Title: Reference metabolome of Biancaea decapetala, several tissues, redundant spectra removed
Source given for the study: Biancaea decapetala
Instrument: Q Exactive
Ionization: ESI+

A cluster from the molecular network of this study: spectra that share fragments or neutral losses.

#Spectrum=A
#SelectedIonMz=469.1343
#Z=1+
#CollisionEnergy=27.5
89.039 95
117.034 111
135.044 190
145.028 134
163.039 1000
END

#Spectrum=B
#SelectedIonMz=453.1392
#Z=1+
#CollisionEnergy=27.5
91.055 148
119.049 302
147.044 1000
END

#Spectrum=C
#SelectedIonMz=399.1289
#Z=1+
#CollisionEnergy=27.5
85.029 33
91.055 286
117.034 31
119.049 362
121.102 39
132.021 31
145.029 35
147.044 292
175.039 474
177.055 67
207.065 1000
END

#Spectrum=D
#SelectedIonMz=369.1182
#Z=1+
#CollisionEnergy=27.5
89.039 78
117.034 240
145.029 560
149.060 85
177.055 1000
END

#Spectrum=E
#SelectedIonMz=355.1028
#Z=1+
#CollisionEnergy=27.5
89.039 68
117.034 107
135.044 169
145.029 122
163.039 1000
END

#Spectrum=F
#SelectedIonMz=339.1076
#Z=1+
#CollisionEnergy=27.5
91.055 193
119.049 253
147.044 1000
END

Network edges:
D vs E: delta m/z 14.015, +CH2
C vs D: delta m/z 30.011, +CH2O
A vs E: delta m/z 114.031, +C5H6O3
C vs F: delta m/z 60.021, +C2H4O2
A vs B: delta m/z 15.995, +O

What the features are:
D: [M+H]+, C17H20O9, COc1cc(C=CC(=O)OC2C(O)CC(O)(C(=O)O)CC2O)ccc1O, 4-Feruloylquinic acid [level 2] Alternative with the same formula: 3-O-Feruloylquinic acid (COc1cc(C=CC(=O)OC2CC(O)(C(=O)O)CC(O)C2O)ccc1O).
E: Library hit: Chlorogenic Acid; C16H18O9; [M+H]+; O=C(C=Cc1ccc(O)c(O)c1)OC1CC(O)(C(=O)O)CC(O)C1O. Ambiguous: Cryptochlorogenic acid (O=C(C=Cc1ccc(O)c(O)c1)OC1C(O)CC(O)(C(=O)O)CC1O) fits too.
C: Likely formula C18H22O10 ([M+H]+, ion C18H23O10+).
A: Ion formula C21H25O12+; adduct and structure open. Class: Cinnamic acids and derivatives. (p = 0.94)
F: Ion formula C16H19O8+; adduct and structure open. (p = 1.00)
B: Ion formula C21H25O11+; adduct and structure open.
